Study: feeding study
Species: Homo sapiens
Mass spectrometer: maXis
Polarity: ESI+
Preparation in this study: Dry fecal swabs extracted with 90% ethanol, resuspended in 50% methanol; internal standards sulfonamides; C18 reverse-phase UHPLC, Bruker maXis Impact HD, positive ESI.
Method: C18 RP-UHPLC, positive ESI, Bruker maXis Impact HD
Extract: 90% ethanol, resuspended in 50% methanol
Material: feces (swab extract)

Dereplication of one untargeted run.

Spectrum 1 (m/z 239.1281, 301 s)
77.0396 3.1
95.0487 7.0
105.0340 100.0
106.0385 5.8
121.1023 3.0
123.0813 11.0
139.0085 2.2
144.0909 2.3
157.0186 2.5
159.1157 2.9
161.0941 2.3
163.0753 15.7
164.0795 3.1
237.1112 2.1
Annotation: Ion C13H19O4+, likely [M+H]+ of C13H18O4; structure open. Likely class: Benzene and substituted derivatives. (p = 0.97).
Peak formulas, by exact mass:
  m/z 163.0753 C10H11O2+ (loss of C3H8O2)
  m/z 105.0340 C7H5O+
  m/z 95.0487 C6H7O+
Candidates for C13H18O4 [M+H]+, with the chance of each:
  1-(2-hydroxypropoxy)propan-2-yl benzoate, CC(O)COCC(C)OC(=O)c1ccccc1, p=12%
  3-(3-hydroxypropoxy)propyl benzoate, O=C(OCCCOCCCO)c1ccccc1, p=9%
  2-(2-hydroxypropoxy)propyl benzoate, CC(O)COC(C)COC(=O)c1ccccc1, p=8%
  1-(1-hydroxypropan-2-yloxy)propan-2-yl benzoate, CC(CO)OCC(C)OC(=O)c1ccccc1, p=5%
  2-(1-hydroxypropan-2-yloxy)propyl benzoate, CC(CO)OC(C)COC(=O)c1ccccc1, p=4%
  not listed, p=62%

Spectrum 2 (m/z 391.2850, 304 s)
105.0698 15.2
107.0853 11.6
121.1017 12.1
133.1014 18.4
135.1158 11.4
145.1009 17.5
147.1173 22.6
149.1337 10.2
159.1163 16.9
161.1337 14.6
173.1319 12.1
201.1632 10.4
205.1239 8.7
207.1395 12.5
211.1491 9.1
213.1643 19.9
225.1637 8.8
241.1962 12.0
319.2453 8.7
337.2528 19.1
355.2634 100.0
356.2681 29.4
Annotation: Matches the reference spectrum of cholic acid. Formula C24H40O5, ion [M+H-H2O]+, structure CC(CCC(=O)O)C1CCC2C3C(O)CC4CC(O)CCC4(C)C3CC(O)C12C. The spectrum does not separate it from Muricholic acid (CC(CCC(=O)O)C1CCC2C3C(O)C(O)C4CC(O)CCC4(C)C3CCC12C). Belongs to Lipids and lipid-like molecules / Steroids and steroid derivatives.
Peak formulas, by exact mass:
  m/z 355.2634 C24H35O2+ (loss of 2 H2O)
  m/z 337.2528 C24H33O+ (loss of 3 H2O)
  m/z 319.2453 C24H31+ (loss of H8O4)
  m/z 241.1962 C18H25+
  m/z 213.1643 C16H21+
  m/z 211.1491 C16H19+
  m/z 207.1395 C13H19O2+
  m/z 205.1239 C13H17O2+
  m/z 201.1632 C15H21+
  m/z 173.1319 C13H17+
  m/z 161.1337 C12H17+
  m/z 159.1163 C12H15+
  m/z 149.1337 C11H17+
  m/z 147.1173 C11H15+
  m/z 145.1009 C11H13+
  m/z 135.1158 C10H15+
  m/z 133.1014 C10H13+
  m/z 121.1017 C9H13+
  m/z 107.0853 C8H11+
  m/z 105.0698 C8H9+

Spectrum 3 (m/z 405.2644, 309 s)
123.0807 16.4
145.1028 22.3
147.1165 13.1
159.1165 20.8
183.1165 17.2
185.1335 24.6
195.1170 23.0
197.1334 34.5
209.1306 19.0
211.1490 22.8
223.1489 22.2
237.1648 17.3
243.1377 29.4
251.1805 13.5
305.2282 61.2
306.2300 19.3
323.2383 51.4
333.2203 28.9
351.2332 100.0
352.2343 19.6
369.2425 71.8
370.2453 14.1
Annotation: C24H36O5, seen as [M+H]+. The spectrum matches 3a-7,12-diketo-cholanic-acid, OC(=O)CCC(C)C1CCC2C3C(=O)CC4CC(O)CCC4(C)C3CC(=O)C12C (MSI level 2). Belongs to Steroids and steroid derivatives.
Peak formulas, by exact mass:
  m/z 369.2425 C24H33O3+ (loss of 2 H2O)
  m/z 351.2332 C24H31O2+ (loss of 3 H2O)
  m/z 333.2203 C24H29O+ (loss of H8O4)
  m/z 323.2383 C23H31O+ (loss of CH6O4)
  m/z 305.2282 C23H29+
  m/z 243.1377 C16H19O2+
  m/z 211.1490 C16H19+
  m/z 197.1334 C15H17+
  m/z 195.1170 C15H15+
  m/z 185.1335 C14H17+
  m/z 183.1165 C14H15+
  m/z 159.1165 C12H15+
  m/z 147.1165 C11H15+
  m/z 145.1028 C11H13+

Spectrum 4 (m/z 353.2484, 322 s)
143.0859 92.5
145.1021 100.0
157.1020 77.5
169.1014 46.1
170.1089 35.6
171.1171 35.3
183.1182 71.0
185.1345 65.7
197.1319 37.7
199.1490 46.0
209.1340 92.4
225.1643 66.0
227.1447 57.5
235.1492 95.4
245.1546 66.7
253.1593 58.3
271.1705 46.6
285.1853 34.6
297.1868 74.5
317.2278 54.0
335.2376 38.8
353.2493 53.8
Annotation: Composition C24H33O2+; not identified further. Likely class: Steroids and steroid derivatives. (p = 1.00).
Peak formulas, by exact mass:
  m/z 353.2493 C24H33O2+ (precursor)
  m/z 335.2376 C24H31O+ (loss of H2O)
  m/z 317.2278 C24H29+ (loss of 2 H2O)
  m/z 297.1868 C20H25O2+ (loss of C4H8)
  m/z 285.1853 C19H25O2+ (loss of C5H8)
  m/z 271.1705 C18H23O2+ (loss of C6H10)
  m/z 253.1593 C18H21O+
  m/z 245.1546 C16H21O2+
  m/z 235.1492 C18H19+
  m/z 227.1447 C16H19O+
  m/z 225.1643 C17H21+
  m/z 209.1340 C16H17+
  m/z 199.1490 C15H19+
  m/z 197.1319 C15H17+
  m/z 185.1345 C14H17+
  m/z 183.1182 C14H15+
  m/z 171.1171 C13H15+
  m/z 169.1014 C13H13+
  m/z 157.1020 C12H13+
  m/z 145.1021 C11H13+
  m/z 143.0859 C11H11+

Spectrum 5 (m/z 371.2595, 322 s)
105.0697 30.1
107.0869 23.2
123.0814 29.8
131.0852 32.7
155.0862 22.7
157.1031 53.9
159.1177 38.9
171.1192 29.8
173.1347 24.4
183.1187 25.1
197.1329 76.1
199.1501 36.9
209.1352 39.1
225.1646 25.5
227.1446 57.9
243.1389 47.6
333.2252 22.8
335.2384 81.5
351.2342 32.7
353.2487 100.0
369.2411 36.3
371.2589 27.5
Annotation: Composition C24H35O3+; not identified further. Likely class: Steroids and steroid derivatives. Possibly formed in the source. (p = 1.00).
Peak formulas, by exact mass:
  m/z 371.2589 C24H35O3+ (precursor)
  m/z 353.2487 C24H33O2+ (loss of H2O)
  m/z 335.2384 C24H31O+ (loss of 2 H2O)
  m/z 243.1389 C16H19O2+
  m/z 227.1446 C16H19O+
  m/z 225.1646 C17H21+
  m/z 209.1352 C16H17+
  m/z 199.1501 C15H19+
  m/z 197.1329 C15H17+
  m/z 183.1187 C14H15+
  m/z 173.1347 C13H17+
  m/z 159.1177 C12H15+
  m/z 157.1031 C12H13+
  m/z 155.0862 C12H11+
  m/z 131.0852 C10H11+
  m/z 107.0869 C8H11+
  m/z 105.0697 C8H9+

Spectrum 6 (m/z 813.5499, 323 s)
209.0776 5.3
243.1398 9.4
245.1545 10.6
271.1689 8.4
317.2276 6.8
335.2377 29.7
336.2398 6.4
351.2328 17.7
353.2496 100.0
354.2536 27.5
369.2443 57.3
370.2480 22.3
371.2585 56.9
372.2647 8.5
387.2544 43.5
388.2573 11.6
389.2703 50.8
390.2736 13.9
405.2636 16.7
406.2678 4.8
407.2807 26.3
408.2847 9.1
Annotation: Composition C48H77O10+; not identified further. Likely class: Steroids and steroid derivatives. (p = 1.00).
Peak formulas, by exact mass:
  m/z 407.2807 C24H39O5+
  m/z 405.2636 C24H37O5+
  m/z 389.2703 C24H37O4+
  m/z 387.2544 C24H35O4+
  m/z 371.2585 C24H35O3+
  m/z 369.2443 C24H33O3+
  m/z 353.2496 C24H33O2+
  m/z 351.2328 C24H31O2+
  m/z 335.2377 C24H31O+
  m/z 317.2276 C24H29+
  m/z 271.1689 C18H23O2+
  m/z 245.1545 C16H21O2+
  m/z 243.1398 C16H19O2+

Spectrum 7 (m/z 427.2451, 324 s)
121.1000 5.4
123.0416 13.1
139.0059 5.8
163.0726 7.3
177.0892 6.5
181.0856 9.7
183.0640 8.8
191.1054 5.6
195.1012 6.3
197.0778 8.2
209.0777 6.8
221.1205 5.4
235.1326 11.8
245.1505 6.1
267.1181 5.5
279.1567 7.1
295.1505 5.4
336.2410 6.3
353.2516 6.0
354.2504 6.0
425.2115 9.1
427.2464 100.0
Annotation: Composition C24H36NaO5+; not identified further. Likely class: Steroids and steroid derivatives. This ion alone may not settle the call. (p = 0.97).
Peak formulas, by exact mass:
  m/z 427.2464 C24H36NaO5+ (precursor)
  m/z 353.2516 C24H33O2+ (loss of H3NaO3)
  m/z 267.1181 C12H20NaO5+
  m/z 245.1505 C14H22NaO2+
  m/z 177.0892 C9H14NaO2+
  m/z 163.0726 C8H12NaO2+

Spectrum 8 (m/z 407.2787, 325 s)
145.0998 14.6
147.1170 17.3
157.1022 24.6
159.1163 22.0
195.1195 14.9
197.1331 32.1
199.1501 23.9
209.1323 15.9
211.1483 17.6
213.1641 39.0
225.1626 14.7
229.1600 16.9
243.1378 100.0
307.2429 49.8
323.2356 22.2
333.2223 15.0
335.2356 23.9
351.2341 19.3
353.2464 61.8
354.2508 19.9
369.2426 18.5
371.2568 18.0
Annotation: Level 3: C24H38O5 | [M+H]+ | 3-alpha-7-beta-12-keto or isomer | CC(CCC(=O)O)C1CCC2C3C(O)CC4CC(O)CCC4(C)C3CC(=O)C12C.
Peak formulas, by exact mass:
  m/z 371.2568 C24H35O3+ (loss of 2 H2O)
  m/z 353.2464 C24H33O2+ (loss of 3 H2O)
  m/z 335.2356 C24H31O+ (loss of H8O4)
  m/z 307.2429 C23H31+
  m/z 213.1641 C16H21+
  m/z 211.1483 C16H19+
  m/z 209.1323 C16H17+
  m/z 199.1501 C15H19+
  m/z 197.1331 C15H17+
  m/z 159.1163 C12H15+
  m/z 157.1022 C12H13+
  m/z 147.1170 C11H15+
  m/z 145.0998 C11H13+
